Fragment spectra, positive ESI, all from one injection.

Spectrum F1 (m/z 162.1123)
big peaks, > 20 %: 43.017 [C2H3O+],60.080 [C3H10N+],85.028 [C4H5O2+ (C3H11NO lost)],102.091 [C5H12NO+ (C2H4O2 lost)],103.038 [C4H7O3+ (C3H9N lost)],162.113 [precursor] | mid-size peaks, 5–20 %: 44.048 [C2H6N+],70.064 [C4H8N+ (C3H8O3 lost)],78.930,98.060 [C5H8NO+ (C2H8O2 lost)],102.943,120.953
Call: The ion is C7H16NO3+. Class: Organonitrogen compounds. (p = 1.00). It comes off at 0.4 min.

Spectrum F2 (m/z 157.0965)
big peaks, > 20 %: 115.085 [C5H11N2O+ (C2H2O lost)] | mid-size peaks, 5–20 %: 70.065 [C4H8N+ (C3H5NO2 lost)],139.086 [C7H11N2O+ (H2O lost)],157.096 [precursor]
Call: Likely formula C7H12N2O2 ([M+H]+, ion C7H13N2O2+). (p = 0.84). It comes off at 0.5 min.
Ranked candidates for C7H12N2O2 [M+H]+: CC(=O)NC1CCCNC1=O: 33%; not listed: 67%

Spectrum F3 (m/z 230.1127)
big peaks, > 20 %: 44.049 [C2H6N+],70.065 [C4H8N+],159.076 [C6H11N2O3+ (C3H5NO lost)],184.106 [C8H14N3O2+ (CH2O2 lost)],230.112 [precursor] | mid-size peaks, 5–20 %: 57.057,90.055 [C3H8NO2+],97.075 [C5H9N2+],99.008 [C4H3O3+],113.071 [C5H9N2O+],115.085 [C5H11N2O+],121.018,137.071 [C7H9N2O+ (C2H7NO3 lost)],139.085 [C7H11N2O+ (C2H5NO3 lost)],141.066 [C6H9N2O2+ (C3H7NO2 lost)],155.079,185.091 [C8H13N2O3+ (CH3NO lost)],212.100 [C9H14N3O3+ (H2O lost)]
Call: The ion is C9H16N3O4+. Class: Carboxylic acids and derivatives. (p = 0.99). It comes off at 0.5 min.

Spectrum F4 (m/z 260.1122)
big peaks, > 20 %: 67.053 [C5H7+],69.033 [C4H5O+],85.063 [C5H9O+],95.049 [C6H7O+],112.039 [C5H6NO2+],113.059 [C6H9O2+],130.050 [C5H8NO3+] | mid-size peaks, 5–20 %: 43.017 [C2H3O+],68.049 [C4H6N+],71.049 [C4H7O+],83.050 [C5H7O+],115.040 [C5H7O3+],128.070 [C6H10NO2+],136.922,242.102 [C11H16NO5+ (H2O lost)] | small peaks, ≤ 5 %: 43.054 [C3H7+]
Call: Ion formula probably C11H18NO6+. (p = 0.73). It comes off at 0.6 min.

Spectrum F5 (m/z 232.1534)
big peaks, > 20 %: 85.028 [C4H5O2+],232.154 [precursor] | mid-size peaks, 5–20 %: 173.080 [C8H13O4+ (C3H9N lost)] | small peaks, ≤ 5 %: 60.080 [C3H10N+],130.966
Call: Fragments are those of a acylcarnitine. Mass fits CAR 4:0, C11H21NO4, as [M+H]+. The spectrum gives chain length, not branching or attachment site. It comes off at 0.7 min.

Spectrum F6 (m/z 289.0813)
big peaks, > 20 %: 205.095 [C11H13N2O2+ (C3O3 lost)],243.075 [C13H11N2O3+ (CH2O2 lost)],261.086 [C13H13N2O4+ (CO lost)] | mid-size peaks, 5–20 %: 102.054 [C4H8NO2+],113.964,160.073,162.021,165.065 [C8H9N2O2+],179.045 [C8H7N2O3+],215.078,217.096 [C12H13N2O2+ (C2O3 lost)],233.090 [C12H13N2O3+ (C2O2 lost)],289.084 [precursor] | small peaks, ≤ 5 %: 173.108 [C11H13N2+],206.960,216.082,228.065 [C13H10NO3+ (CH3NO2 lost)],245.064
Call: Likely formula C14H12N2O5 ([M+H]+, ion C14H13N2O5+). (p = 0.71). It comes off at 0.7 min.

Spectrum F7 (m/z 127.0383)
big peaks, > 20 %: 43.017 [C2H3O+ (C4H4O2 lost)],53.037 [C4H5+ (C2H2O3 lost)],68.996 [C3HO2+ (C3H6O lost)],71.049 [C4H7O+ (C2O2 lost)],87.008 [C3H3O3+ (C3H4 lost)],99.043 [C5H7O2+ (CO lost)],109.028 [C6H5O2+ (H2O lost)],127.037 [precursor] | mid-size peaks, 5–20 %: 40.986,41.038 [C3H5+ (C3H2O3 lost)],56.964,65.038 [C5H5+ (CH2O3 lost)],81.033 [C5H5O+ (CH2O2 lost)],81.069,85.025,96.961 | small peaks, ≤ 5 %: 72.935
Call: The ion is C6H7O3+. Class: Pyrans. (p = 0.99). It comes off at 0.8 min.

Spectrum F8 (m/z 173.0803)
big peaks, > 20 %: 43.017 [C2H3O+],55.934,81.069 [C6H9+ (C2H4O4 lost)],85.065 [C5H9O+ (C3H4O3 lost)],88.014,90.976,96.960,101.939,109.064 [C7H9O+ (CH2O2 + H2O lost)] | mid-size peaks, 5–20 %: 56.941,67.054 [C5H7+],71.049 [C4H7O+],72.937,100.931,113.058 [C6H9O2+ (C2H4O2 lost)],127.074 [C7H11O2+ (CH2O2 lost)] | small peaks, ≤ 5 %: 43.053 [C3H7+],97.969
Call: Likely formula C8H12O4 ([M+H]+, ion C8H13O4+). (p = 0.94). It comes off at 1.1 min.

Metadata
Organism: Penicillium atrosanguineum
Instrument: 6545 Q-TOF LC/MS
Study design: Wild type Penicillium species were grown on different media to find what triggers production of the pigment phoenicin. Runs cover several media for P. atrosanguineum, and CY30 versus CY90 media for four species.
This injection: extract: methanol 1:1; medium: liquid CYA; genotype: wild type; time: 11 days; strain: 34669
Dataset: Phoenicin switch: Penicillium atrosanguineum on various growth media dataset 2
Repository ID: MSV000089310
